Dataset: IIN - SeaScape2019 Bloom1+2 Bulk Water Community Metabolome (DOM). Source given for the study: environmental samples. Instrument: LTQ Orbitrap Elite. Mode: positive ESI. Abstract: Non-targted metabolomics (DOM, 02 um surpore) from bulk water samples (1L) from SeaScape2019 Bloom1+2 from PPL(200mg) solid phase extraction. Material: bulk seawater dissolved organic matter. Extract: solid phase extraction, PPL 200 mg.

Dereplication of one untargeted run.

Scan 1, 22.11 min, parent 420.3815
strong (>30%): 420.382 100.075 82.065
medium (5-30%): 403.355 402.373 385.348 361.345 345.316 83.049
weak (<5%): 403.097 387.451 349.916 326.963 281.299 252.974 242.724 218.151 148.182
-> Composition C27H50NO2+; not identified further.
Annotated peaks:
m/z 420.382 precursor
m/z 403.355 C27H47O2+ loss of NH3
m/z 361.345 C25H45O+ loss of C2H5NO
m/z 100.075 C5H10NO+
m/z 83.049 C5H7O+
m/z 82.065 C5H8N+
Chance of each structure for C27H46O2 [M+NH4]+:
5Alpha-Cholestan-3Beta-Ol-6-One, CC(C)CCCC(C)C1CCC2C3CC(=O)C4CC(O)CCC4(C)C3CCC12C, p=13%
7alpha-hydroxy-5beta-cholestan-3-one, CC(C)CCCC(C)C1CCC2C3C(O)CC4CC(=O)CCC4(C)C3CCC12C, p=5%
other, p=82%

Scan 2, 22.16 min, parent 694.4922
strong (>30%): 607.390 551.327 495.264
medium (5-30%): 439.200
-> Unassigned.

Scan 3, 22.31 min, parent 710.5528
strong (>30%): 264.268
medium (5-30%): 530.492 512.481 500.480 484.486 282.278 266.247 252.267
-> [M+H]+ of HexCer 18:1;O2/17:2, C41H75NO8 (rule-based lipid annotation).
Annotated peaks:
m/z 530.492 C35H64NO2+
m/z 512.481 C35H62NO+
m/z 500.480 C34H62NO+
m/z 484.486 C34H62N+
m/z 282.278 C18H36NO+
m/z 266.247 C17H32NO+
m/z 264.268 C18H34N+
m/z 252.267 C17H34N+

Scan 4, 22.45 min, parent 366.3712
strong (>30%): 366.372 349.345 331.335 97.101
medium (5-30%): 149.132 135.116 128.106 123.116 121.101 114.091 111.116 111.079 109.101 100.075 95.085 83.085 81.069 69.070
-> C24H48NO+; most likely C24H47NO as [M+H]+. No structure assigned. Class: Fatty Acyls.
Annotated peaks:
m/z 366.372 precursor
m/z 349.345 C24H45O+ loss of NH3
m/z 331.335 C24H43+ loss of H2O + NH3
m/z 149.132 C11H17+
m/z 135.116 C10H15+
m/z 128.106 C7H14NO+
m/z 123.116 C9H15+
m/z 121.101 C9H13+
m/z 114.091 C6H12NO+
m/z 111.116 C8H15+
m/z 111.079 C7H11O+
m/z 109.101 C8H13+
m/z 100.075 C5H10NO+
m/z 97.101 C7H13+
m/z 95.085 C7H11+
m/z 83.085 C6H11+
m/z 81.069 C6H9+
m/z 69.070 C5H9+

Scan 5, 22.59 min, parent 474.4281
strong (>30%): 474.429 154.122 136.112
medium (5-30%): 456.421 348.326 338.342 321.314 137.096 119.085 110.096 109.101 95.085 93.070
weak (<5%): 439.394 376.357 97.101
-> Ion formula probably C31H56NO2+.
Annotated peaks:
m/z 474.429 precursor
m/z 376.357 C25H46NO+ loss of C6H10O
m/z 348.326 C23H42NO+
m/z 321.314 C22H41O+
m/z 154.122 C9H16NO+
m/z 137.096 C9H13O+
m/z 136.112 C9H14N+
m/z 119.085 C9H11+
m/z 110.096 C7H12N+
m/z 109.101 C8H13+
m/z 97.101 C7H13+
m/z 95.085 C7H11+
m/z 93.070 C7H9+

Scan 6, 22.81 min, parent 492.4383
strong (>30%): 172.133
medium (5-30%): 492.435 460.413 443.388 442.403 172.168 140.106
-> Composition C31H58NO3+; not identified further.
Annotated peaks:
m/z 492.435 precursor
m/z 460.413 C30H54NO2+ loss of CH4O
m/z 443.388 C30H51O2+ loss of CH7NO
m/z 442.403 C30H52NO+ loss of CH6O2
m/z 172.168 C10H22NO+
m/z 172.133 C9H18NO2+
m/z 140.106 C8H14NO+

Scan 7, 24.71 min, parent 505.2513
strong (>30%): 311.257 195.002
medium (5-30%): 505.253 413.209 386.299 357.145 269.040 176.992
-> [M+Na]+ of LPG 16:1, C22H43O9P.
Annotated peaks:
m/z 505.253 precursor
m/z 413.209 C21H34O6P+ loss of CH9NaO3
m/z 311.257 C19H35O3+
m/z 195.002 C3H9NaO6P+
m/z 176.992 C3H7NaO5P+

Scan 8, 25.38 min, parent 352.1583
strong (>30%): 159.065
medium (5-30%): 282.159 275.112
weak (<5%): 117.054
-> C14H26NO9+; most likely C14H22O9 as [M+NH4]+. No structure assigned.
Annotated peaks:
m/z 275.112 C12H19O7+ loss of C2H7NO2
m/z 159.065 C7H11O4+
m/z 117.054 C5H9O3+
Chance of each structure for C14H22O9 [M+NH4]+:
[2-acetyloxy-3-(2,3-diacetyloxypropoxy)propyl] acetate, CC(=O)OCC(COCC(COC(C)=O)OC(C)=O)OC(C)=O, p=45%
CC(=O)OCC(COC(C)=O)OC(COC(C)=O)COC(C)=O, p=13%
CC(=O)OCC(COC(C)=O)OCC(COC(C)=O)OC(C)=O, p=9%
other, p=33%
